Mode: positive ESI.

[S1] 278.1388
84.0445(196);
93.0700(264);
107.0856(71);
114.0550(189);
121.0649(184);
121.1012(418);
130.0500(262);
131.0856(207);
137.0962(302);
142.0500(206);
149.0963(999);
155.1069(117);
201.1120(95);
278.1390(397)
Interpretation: Ion formula C15H20NO4+; adduct and structure open. Confidence 1.00. RT 4.9 min.
Assigned peaks: 84.0445 C4H6NO+ | 93.0700 C7H9+ | 107.0856 C8H11+ | 114.0550 C5H8NO2+ | 121.0649 C8H9O+ | 130.0500 C5H8NO3+ | 131.0856 C10H11+ | 142.0500 C6H8NO3+ | 149.0963 C10H13O+ | 155.1069 C9H15O2+ | 201.1120 C10H17O4+ (C5H3N lost) | 278.1390 C15H20NO4+ precursor

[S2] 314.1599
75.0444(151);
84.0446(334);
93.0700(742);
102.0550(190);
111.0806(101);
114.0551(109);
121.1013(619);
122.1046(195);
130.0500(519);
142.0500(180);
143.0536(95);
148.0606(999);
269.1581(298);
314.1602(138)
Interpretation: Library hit: CC(=CCNC(CCC(=O)O)C(=O)O)CCC=C(C)C(=O)O; C15H23NO6; [M+H]+. RT 4.9 min.
Assigned peaks: 75.0444 C3H7O2+ | 84.0446 C4H6NO+ | 93.0700 C7H9+ | 102.0550 C4H8NO2+ | 111.0806 C7H11O+ | 130.0500 C5H8NO3+ | 148.0606 C5H10NO4+ | 314.1602 C15H24NO6+ precursor

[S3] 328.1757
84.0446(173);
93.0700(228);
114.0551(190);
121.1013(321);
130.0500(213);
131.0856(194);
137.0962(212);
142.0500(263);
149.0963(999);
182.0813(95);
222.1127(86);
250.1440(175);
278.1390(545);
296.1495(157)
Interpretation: Ion formula C16H26NO6+; adduct and structure open. Confidence 0.99. RT 4.9 min.
Assigned peaks: 84.0446 C4H6NO+ | 93.0700 C7H9+ | 114.0551 C5H8NO2+ | 130.0500 C5H8NO3+ | 131.0856 C10H11+ | 142.0500 C6H8NO3+ | 149.0963 C10H13O+ | 182.0813 C9H12NO3+ | 222.1127 C12H16NO3+ | 250.1440 C14H20NO3+ (C2H6O3 lost) | 278.1390 C15H20NO4+ (CH6O2 lost) | 296.1495 C15H22NO5+ (CH4O lost)

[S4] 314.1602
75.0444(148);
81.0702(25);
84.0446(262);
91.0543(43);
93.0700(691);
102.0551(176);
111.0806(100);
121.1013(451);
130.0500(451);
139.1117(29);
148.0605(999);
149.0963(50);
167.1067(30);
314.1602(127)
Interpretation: [M+H]+ of C15H23NO6; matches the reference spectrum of CC(=CCNC(CCC(=O)O)C(=O)O)CCC=C(C)C(=O)O. RT 4.8 min.
Assigned peaks: 75.0444 C3H7O2+ | 81.0702 C6H9+ | 84.0446 C4H6NO+ | 91.0543 C7H7+ | 93.0700 C7H9+ | 102.0551 C4H8NO2+ | 111.0806 C7H11O+ | 130.0500 C5H8NO3+ | 139.1117 C9H15O+ | 148.0605 C5H10NO4+ | 149.0963 C10H13O+ | 167.1067 C10H15O2+ | 314.1602 C15H24NO6+ precursor

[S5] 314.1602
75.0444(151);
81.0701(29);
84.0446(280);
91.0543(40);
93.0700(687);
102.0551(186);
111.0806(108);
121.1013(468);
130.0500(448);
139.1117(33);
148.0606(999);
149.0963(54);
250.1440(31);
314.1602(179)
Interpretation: [M+H]+ of C15H23NO6; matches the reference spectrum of CC(=CCNC(CCC(=O)O)C(=O)O)CCC=C(C)C(=O)O. RT 4.7 min.
Assigned peaks: 75.0444 C3H7O2+ | 81.0701 C6H9+ | 84.0446 C4H6NO+ | 91.0543 C7H7+ | 93.0700 C7H9+ | 102.0551 C4H8NO2+ | 111.0806 C7H11O+ | 130.0500 C5H8NO3+ | 139.1117 C9H15O+ | 148.0606 C5H10NO4+ | 149.0963 C10H13O+ | 314.1602 C15H24NO6+ precursor

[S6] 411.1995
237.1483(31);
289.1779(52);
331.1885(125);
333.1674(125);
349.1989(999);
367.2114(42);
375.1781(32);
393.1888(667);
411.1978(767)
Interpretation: C19H32NaO8+; most likely C19H32O8 as [M+Na]+. No structure assigned. Confidence 0.95. RT 4.7 min.
Assigned peaks: 289.1779 C16H26NaO3+ | 331.1885 C18H28NaO4+ (CH4O4 lost) | 333.1674 C17H26NaO5+ (C2H6O3 lost) | 349.1989 C18H30NaO5+ (CH2O3 lost) | 393.1888 C19H30NaO7+ (H2O lost) | 411.1978 C19H32NaO8+ precursor

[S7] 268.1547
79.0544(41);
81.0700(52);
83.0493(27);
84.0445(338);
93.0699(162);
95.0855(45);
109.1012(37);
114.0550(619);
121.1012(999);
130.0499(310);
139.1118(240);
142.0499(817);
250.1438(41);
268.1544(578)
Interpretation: Ion formula C14H22NO4+; adduct and structure open. Confidence 1.00. RT 4.8 min.
Assigned peaks: 79.0544 C6H7+ | 81.0700 C6H9+ | 84.0445 C4H6NO+ | 93.0699 C7H9+ | 95.0855 C7H11+ | 114.0550 C5H8NO2+ | 130.0499 C5H8NO3+ | 139.1118 C9H15O+ | 142.0499 C6H8NO3+ | 250.1438 C14H20NO3+ (H2O lost) | 268.1544 C14H22NO4+ precursor

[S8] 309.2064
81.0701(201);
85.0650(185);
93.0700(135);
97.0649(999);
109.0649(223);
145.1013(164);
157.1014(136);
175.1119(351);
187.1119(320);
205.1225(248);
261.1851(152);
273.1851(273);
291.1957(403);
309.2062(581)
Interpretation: Ion formula C18H29O4+; adduct and structure open. Confidence 0.99. RT 4.9 min.
Assigned peaks: 81.0701 C6H9+ | 85.0650 C5H9O+ | 93.0700 C7H9+ | 97.0649 C6H9O+ | 109.0649 C7H9O+ | 145.1013 C11H13+ | 157.1014 C12H13+ | 175.1119 C12H15O+ | 205.1225 C13H17O2+ | 261.1851 C17H25O2+ (CH4O2 lost) | 273.1851 C18H25O2+ (2 H2O lost) | 291.1957 C18H27O3+ (H2O lost) | 309.2062 C18H29O4+ precursor

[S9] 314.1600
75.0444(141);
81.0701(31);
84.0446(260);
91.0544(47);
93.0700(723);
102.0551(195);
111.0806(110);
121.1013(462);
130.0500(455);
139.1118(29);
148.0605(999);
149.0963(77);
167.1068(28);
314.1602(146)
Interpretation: Level 2: C15H23NO6 | [M+H]+ | C(C=C(C)CCC=C(C)C(=O)O)NC(CCC(=O)O)C(=O)O. RT 4.6 min.
Assigned peaks: 75.0444 C3H7O2+ | 81.0701 C6H9+ | 84.0446 C4H6NO+ | 91.0544 C7H7+ | 93.0700 C7H9+ | 102.0551 C4H8NO2+ | 111.0806 C7H11O+ | 130.0500 C5H8NO3+ | 139.1118 C9H15O+ | 148.0605 C5H10NO4+ | 149.0963 C10H13O+ | 167.1068 C10H15O2+ | 314.1602 C15H24NO6+ precursor

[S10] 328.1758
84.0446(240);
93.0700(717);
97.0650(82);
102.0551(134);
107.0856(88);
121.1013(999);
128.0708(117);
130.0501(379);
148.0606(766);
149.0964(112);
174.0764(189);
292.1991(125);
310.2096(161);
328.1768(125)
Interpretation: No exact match. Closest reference: a known compound, CC(=CCNC(CCC(=O)O)C(=O)O)CCC=C(C)C(=O)O ([M+H]+ 314.1598), shifted by +14.0157 (+CH2). (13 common, 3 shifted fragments) So [M+H]+ of C16H25NO6. The scaffold is a hypothesis. RT 4.6 min.
Assigned peaks: 84.0446 C4H6NO+ | 93.0700 C7H9+ | 102.0551 C4H8NO2+ | 107.0856 C8H11+ | 130.0501 C5H8NO3+ | 148.0606 C5H10NO4+ | 149.0964 C10H13O+ | 328.1768 C16H26NO6+ precursor

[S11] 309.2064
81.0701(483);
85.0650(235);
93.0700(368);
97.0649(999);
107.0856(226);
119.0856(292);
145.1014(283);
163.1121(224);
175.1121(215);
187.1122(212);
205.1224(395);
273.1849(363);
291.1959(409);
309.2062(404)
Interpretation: Ion formula C18H29O4+; adduct and structure open. Confidence 0.99. RT 4.8 min.
Assigned peaks: 81.0701 C6H9+ | 85.0650 C5H9O+ | 93.0700 C7H9+ | 97.0649 C6H9O+ | 107.0856 C8H11+ | 119.0856 C9H11+ | 145.1014 C11H13+ | 163.1121 C11H15O+ | 175.1121 C12H15O+ | 205.1224 C13H17O2+ | 273.1849 C18H25O2+ (2 H2O lost) | 291.1959 C18H27O3+ (H2O lost) | 309.2062 C18H29O4+ precursor

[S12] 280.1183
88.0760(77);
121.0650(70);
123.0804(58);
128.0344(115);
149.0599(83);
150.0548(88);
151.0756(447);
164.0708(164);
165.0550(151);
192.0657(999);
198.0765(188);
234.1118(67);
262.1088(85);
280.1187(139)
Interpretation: Ion formula C14H18NO5+; adduct and structure open. Confidence 0.97. RT 4.8 min.
Assigned peaks: 88.0760 C4H10NO+ | 121.0650 C8H9O+ | 123.0804 C8H11O+ | 128.0344 C5H6NO3+ | 149.0599 C9H9O2+ | 150.0548 C8H8NO2+ | 151.0756 C9H11O2+ | 164.0708 C9H10NO2+ | 165.0550 C9H9O3+ | 192.0657 C10H10NO3+ (C4H8O2 lost) | 198.0765 C9H12NO4+ (C5H6O lost) | 234.1118 C13H16NO3+ (CH2O2 lost) | 280.1187 C14H18NO5+ precursor

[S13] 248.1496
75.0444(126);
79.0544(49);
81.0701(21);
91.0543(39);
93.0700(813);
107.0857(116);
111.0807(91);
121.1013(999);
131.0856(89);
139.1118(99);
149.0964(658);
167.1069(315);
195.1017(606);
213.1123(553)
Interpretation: C11H22NO5+; most likely C11H18O5 as [M+NH4]+. No structure assigned. Confidence 0.93. RT 4.8 min.
Assigned peaks: 75.0444 C3H7O2+ | 79.0544 C6H7+ | 93.0700 C7H9+ | 107.0857 C8H11+ | 111.0807 C7H11O+ | 131.0856 C10H11+ | 139.1118 C9H15O+ | 149.0964 C10H13O+ (CH9NO4 lost) | 167.1069 C10H15O2+ (CH7NO3 lost) | 195.1017 C11H15O3+ (2 H2O + NH3 lost) | 213.1123 C11H17O4+ (H2O + NH3 lost)

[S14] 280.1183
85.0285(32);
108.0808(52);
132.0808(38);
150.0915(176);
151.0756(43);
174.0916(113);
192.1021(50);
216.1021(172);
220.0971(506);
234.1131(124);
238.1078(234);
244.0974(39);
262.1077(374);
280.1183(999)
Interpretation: Ion formula C14H18NO5+; adduct and structure open. Confidence 0.98. RT 4.6 min.
Assigned peaks: 85.0285 C4H5O2+ | 108.0808 C7H10N+ | 132.0808 C9H10N+ | 150.0915 C9H12NO+ | 151.0756 C9H11O2+ | 174.0916 C11H12NO+ | 192.1021 C11H14NO2+ (C3H4O3 lost) | 216.1021 C13H14NO2+ (CH2O2 + H2O lost) | 220.0971 C12H14NO3+ (C2H4O2 lost) | 234.1131 C13H16NO3+ (CH2O2 lost) | 238.1078 C12H16NO4+ (C2H2O lost) | 244.0974 C14H14NO3+ (2 H2O lost) | 262.1077 C14H16NO4+ (H2O lost) | 280.1183 C14H18NO5+ precursor

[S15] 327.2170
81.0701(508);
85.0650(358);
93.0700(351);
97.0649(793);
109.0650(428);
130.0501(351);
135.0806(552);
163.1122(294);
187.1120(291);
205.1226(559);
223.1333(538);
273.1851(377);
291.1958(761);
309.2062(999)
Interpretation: Ion formula C18H31O5+; adduct and structure open. Confidence 1.00. RT 4.6 min.
Assigned peaks: 81.0701 C6H9+ | 85.0650 C5H9O+ | 93.0700 C7H9+ | 97.0649 C6H9O+ | 109.0650 C7H9O+ | 135.0806 C9H11O+ | 163.1122 C11H15O+ | 223.1333 C13H19O3+ | 273.1851 C18H25O2+ (3 H2O lost) | 291.1958 C18H27O3+ (2 H2O lost) | 309.2062 C18H29O4+ (H2O lost)

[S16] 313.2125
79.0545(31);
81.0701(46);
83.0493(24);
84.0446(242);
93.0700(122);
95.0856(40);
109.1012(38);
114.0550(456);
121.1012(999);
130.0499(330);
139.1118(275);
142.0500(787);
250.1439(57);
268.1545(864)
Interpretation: Ion formula C16H29N2O4+; adduct and structure open. Confidence 0.94. RT 4.8 min.
Assigned peaks: 81.0701 C6H9+ | 84.0446 C4H6NO+ | 93.0700 C7H9+ | 95.0856 C7H11+ | 114.0550 C5H8NO2+ | 130.0499 C5H8NO3+ | 139.1118 C9H15O+ | 142.0500 C6H8NO3+ | 250.1439 C14H20NO3+ (C2H9NO lost) | 268.1545 C14H22NO4+ (C2H7N lost)

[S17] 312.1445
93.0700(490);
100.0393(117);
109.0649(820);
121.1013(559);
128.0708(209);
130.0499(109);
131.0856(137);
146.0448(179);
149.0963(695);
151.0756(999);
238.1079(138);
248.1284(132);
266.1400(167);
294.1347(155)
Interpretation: Ion formula C15H22NO6+; adduct and structure open. Confidence 1.00. RT 4.9 min.
Assigned peaks: 93.0700 C7H9+ | 100.0393 C4H6NO2+ | 109.0649 C7H9O+ | 128.0708 C6H10NO2+ | 130.0499 C5H8NO3+ | 131.0856 C10H11+ | 146.0448 C5H8NO4+ | 149.0963 C10H13O+ | 151.0756 C9H11O2+ | 238.1079 C12H16NO4+ (C3H6O2 lost) | 248.1284 C14H18NO3+ (CH2O2 + H2O lost) | 266.1400 C14H20NO4+ (CH2O2 lost) | 294.1347 C15H20NO5+ (H2O lost)

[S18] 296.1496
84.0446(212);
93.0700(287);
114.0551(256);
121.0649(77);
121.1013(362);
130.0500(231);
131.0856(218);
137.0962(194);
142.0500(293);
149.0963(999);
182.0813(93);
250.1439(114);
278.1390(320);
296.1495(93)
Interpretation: Ion formula C15H22NO5+; adduct and structure open. Confidence 1.00. RT 4.9 min.
Assigned peaks: 84.0446 C4H6NO+ | 93.0700 C7H9+ | 114.0551 C5H8NO2+ | 121.0649 C8H9O+ | 130.0500 C5H8NO3+ | 131.0856 C10H11+ | 142.0500 C6H8NO3+ | 149.0963 C10H13O+ | 182.0813 C9H12NO3+ | 250.1439 C14H20NO3+ (CH2O2 lost) | 278.1390 C15H20NO4+ (H2O lost) | 296.1495 C15H22NO5+ precursor

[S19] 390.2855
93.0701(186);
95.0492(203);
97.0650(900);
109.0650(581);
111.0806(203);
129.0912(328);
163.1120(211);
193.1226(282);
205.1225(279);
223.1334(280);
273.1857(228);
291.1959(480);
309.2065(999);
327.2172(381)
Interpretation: C20H40NO6+; most likely C20H36O6 as [M+NH4]+. No structure assigned. Confidence 0.96. RT 4.7 min.
Assigned peaks: 93.0701 C7H9+ | 95.0492 C6H7O+ | 97.0650 C6H9O+ | 109.0650 C7H9O+ | 111.0806 C7H11O+ | 129.0912 C7H13O2+ | 163.1120 C11H15O+ | 193.1226 C12H17O2+ | 205.1225 C13H17O2+ | 273.1857 C18H25O2+ | 291.1959 C18H27O3+ (C2H13NO3 lost) | 309.2065 C18H29O4+ (C2H11NO2 lost) | 327.2172 C18H31O5+ (C2H9NO lost)

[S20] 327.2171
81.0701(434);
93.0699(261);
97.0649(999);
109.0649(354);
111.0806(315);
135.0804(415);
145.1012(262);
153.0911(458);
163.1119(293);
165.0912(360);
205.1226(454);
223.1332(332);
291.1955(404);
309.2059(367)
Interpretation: Ion formula C18H31O5+; adduct and structure open. Confidence 1.00. RT 4.7 min.
Assigned peaks: 81.0701 C6H9+ | 93.0699 C7H9+ | 97.0649 C6H9O+ | 109.0649 C7H9O+ | 111.0806 C7H11O+ | 135.0804 C9H11O+ | 145.1012 C11H13+ | 153.0911 C9H13O2+ | 163.1119 C11H15O+ | 165.0912 C10H13O2+ | 223.1332 C13H19O3+ | 291.1955 C18H27O3+ (2 H2O lost) | 309.2059 C18H29O4+ (H2O lost)

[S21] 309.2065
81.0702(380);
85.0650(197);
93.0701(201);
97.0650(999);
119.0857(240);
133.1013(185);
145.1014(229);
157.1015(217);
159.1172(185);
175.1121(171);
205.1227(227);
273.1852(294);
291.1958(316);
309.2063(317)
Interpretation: Ion formula C18H29O4+; adduct and structure open. Confidence 0.99. RT 4.7 min.
Assigned peaks: 81.0702 C6H9+ | 85.0650 C5H9O+ | 93.0701 C7H9+ | 97.0650 C6H9O+ | 119.0857 C9H11+ | 133.1013 C10H13+ | 145.1014 C11H13+ | 157.1015 C12H13+ | 159.1172 C12H15+ | 175.1121 C12H15O+ | 205.1227 C13H17O2+ | 273.1852 C18H25O2+ (2 H2O lost) | 291.1958 C18H27O3+ (H2O lost) | 309.2063 C18H29O4+ precursor

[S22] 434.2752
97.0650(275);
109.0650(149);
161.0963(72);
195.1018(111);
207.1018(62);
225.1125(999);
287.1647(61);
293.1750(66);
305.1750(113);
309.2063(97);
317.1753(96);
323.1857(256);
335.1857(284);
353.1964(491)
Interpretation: C21H40NO8+; most likely C21H36O8 as [M+NH4]+. No structure assigned. Confidence 0.94. RT 4.6 min.
Assigned peaks: 97.0650 C6H9O+ | 109.0650 C7H9O+ | 161.0963 C11H13O+ | 195.1018 C11H15O3+ | 207.1018 C12H15O3+ | 225.1125 C12H17O4+ | 287.1647 C18H23O3+ | 305.1750 C18H25O4+ | 309.2063 C18H29O4+ | 317.1753 C19H25O4+ | 323.1857 C18H27O5+ | 335.1857 C19H27O5+ (C2H13NO3 lost) | 353.1964 C19H29O6+ (C2H11NO2 lost)

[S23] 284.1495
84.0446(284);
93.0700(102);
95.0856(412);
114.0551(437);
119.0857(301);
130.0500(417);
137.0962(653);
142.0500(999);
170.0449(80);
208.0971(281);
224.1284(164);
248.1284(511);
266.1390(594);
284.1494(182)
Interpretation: Ion formula C14H22NO5+; adduct and structure open. Confidence 1.00. RT 4.6 min.
Assigned peaks: 84.0446 C4H6NO+ | 93.0700 C7H9+ | 95.0856 C7H11+ | 114.0551 C5H8NO2+ | 119.0857 C9H11+ | 130.0500 C5H8NO3+ | 142.0500 C6H8NO3+ | 170.0449 C7H8NO4+ | 208.0971 C11H14NO3+ (C3H8O2 lost) | 224.1284 C12H18NO3+ (C2H4O2 lost) | 248.1284 C14H18NO3+ (2 H2O lost) | 266.1390 C14H20NO4+ (H2O lost) | 284.1494 C14H22NO5+ precursor

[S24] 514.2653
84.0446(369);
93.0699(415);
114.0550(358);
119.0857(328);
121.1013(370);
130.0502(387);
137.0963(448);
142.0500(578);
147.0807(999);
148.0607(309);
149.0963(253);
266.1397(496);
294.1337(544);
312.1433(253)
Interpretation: Ion formula C25H40NO10+; adduct and structure open. Confidence 0.99. RT 4.8 min.
Assigned peaks: 84.0446 C4H6NO+ | 93.0699 C7H9+ | 114.0550 C5H8NO2+ | 119.0857 C9H11+ | 130.0502 C5H8NO3+ | 142.0500 C6H8NO3+ | 147.0807 C10H11O+ | 148.0607 C5H10NO4+ | 149.0963 C10H13O+ | 266.1397 C14H20NO4+ | 294.1337 C15H20NO5+

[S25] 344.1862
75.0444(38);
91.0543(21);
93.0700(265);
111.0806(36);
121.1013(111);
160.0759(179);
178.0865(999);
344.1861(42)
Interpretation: Ion formula C20H26NO4+; adduct and structure open. Confidence 0.98. RT 4.8 min.
Assigned peaks: 93.0700 C7H9+ | 160.0759 C10H10NO+ | 178.0865 C10H12NO2+ | 344.1861 C20H26NO4+ precursor

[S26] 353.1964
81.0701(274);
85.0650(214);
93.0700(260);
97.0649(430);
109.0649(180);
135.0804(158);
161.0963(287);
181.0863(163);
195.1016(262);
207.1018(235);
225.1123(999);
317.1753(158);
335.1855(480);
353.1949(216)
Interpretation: Ion formula C19H29O6+; adduct and structure open. Confidence 0.99. May be an in-source fragment of S22. RT 4.7 min.
Assigned peaks: 81.0701 C6H9+ | 85.0650 C5H9O+ | 93.0700 C7H9+ | 97.0649 C6H9O+ | 109.0649 C7H9O+ | 135.0804 C9H11O+ | 161.0963 C11H13O+ | 181.0863 C10H13O3+ | 195.1016 C11H15O3+ | 207.1018 C12H15O3+ | 225.1123 C12H17O4+ | 317.1753 C19H25O4+ (2 H2O lost) | 335.1855 C19H27O5+ (H2O lost) | 353.1949 C19H29O6+ precursor

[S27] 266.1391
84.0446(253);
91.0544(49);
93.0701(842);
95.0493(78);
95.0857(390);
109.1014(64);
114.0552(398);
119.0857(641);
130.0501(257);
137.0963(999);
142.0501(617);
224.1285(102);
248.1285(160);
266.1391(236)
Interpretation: Ion formula C14H20NO4+; adduct and structure open. Confidence 1.00. Possibly an in-source product of S24. RT 4.7 min.
Assigned peaks: 84.0446 C4H6NO+ | 91.0544 C7H7+ | 93.0701 C7H9+ | 95.0493 C6H7O+ | 95.0857 C7H11+ | 109.1014 C8H13+ | 114.0552 C5H8NO2+ | 119.0857 C9H11+ | 130.0501 C5H8NO3+ | 142.0501 C6H8NO3+ | 224.1285 C12H18NO3+ (C2H2O lost) | 248.1285 C14H18NO3+ (H2O lost) | 266.1391 C14H20NO4+ precursor

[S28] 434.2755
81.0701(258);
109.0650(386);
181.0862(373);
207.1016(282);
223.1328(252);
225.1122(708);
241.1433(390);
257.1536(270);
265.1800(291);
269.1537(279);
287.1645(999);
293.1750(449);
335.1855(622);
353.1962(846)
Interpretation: C21H40NO8+; most likely C21H36O8 as [M+NH4]+. No structure assigned. Confidence 0.92. RT 4.8 min.
Assigned peaks: 81.0701 C6H9+ | 109.0650 C7H9O+ | 181.0862 C10H13O3+ | 207.1016 C12H15O3+ | 223.1328 C13H19O3+ | 225.1122 C12H17O4+ | 241.1433 C13H21O4+ | 287.1645 C18H23O3+ | 335.1855 C19H27O5+ (C2H13NO3 lost) | 353.1962 C19H29O6+ (C2H11NO2 lost)

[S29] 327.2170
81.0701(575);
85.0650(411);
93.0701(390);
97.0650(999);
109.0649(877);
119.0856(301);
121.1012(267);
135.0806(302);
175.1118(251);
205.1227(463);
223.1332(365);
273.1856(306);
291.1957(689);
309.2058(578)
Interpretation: Ion formula C18H31O5+; adduct and structure open. Confidence 0.96. RT 4.9 min.
Assigned peaks: 81.0701 C6H9+ | 85.0650 C5H9O+ | 93.0701 C7H9+ | 97.0650 C6H9O+ | 109.0649 C7H9O+ | 119.0856 C9H11+ | 135.0806 C9H11O+ | 175.1118 C12H15O+ | 223.1332 C13H19O3+ | 273.1856 C18H25O2+ (3 H2O lost) | 291.1957 C18H27O3+ (2 H2O lost) | 309.2058 C18H29O4+ (H2O lost)

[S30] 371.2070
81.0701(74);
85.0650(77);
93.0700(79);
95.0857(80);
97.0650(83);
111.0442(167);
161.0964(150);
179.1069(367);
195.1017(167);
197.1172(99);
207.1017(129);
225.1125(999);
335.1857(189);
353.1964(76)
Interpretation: Ion formula C19H31O7+; adduct and structure open. Confidence 0.99. RT 4.7 min.
Assigned peaks: 81.0701 C6H9+ | 85.0650 C5H9O+ | 93.0700 C7H9+ | 95.0857 C7H11+ | 97.0650 C6H9O+ | 111.0442 C6H7O2+ | 161.0964 C11H13O+ | 179.1069 C11H15O2+ | 195.1017 C11H15O3+ | 197.1172 C11H17O3+ | 207.1017 C12H15O3+ | 225.1125 C12H17O4+ | 335.1857 C19H27O5+ (2 H2O lost) | 353.1964 C19H29O6+ (H2O lost)

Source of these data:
Acquired on: Q Exactive
Study design: Cultures of the diatom Pseudo-nitzschia cuspidata treated with jasmonic acid were analysed by LC-MS on a Q Exactive, alongside domoic acid and related standards, blanks and QC runs.
Run type: standard
Method: Q Exactive
Material: 7'-COOH-L-NGG
Title: 220420 PcuspJA EnvMetabOrbi
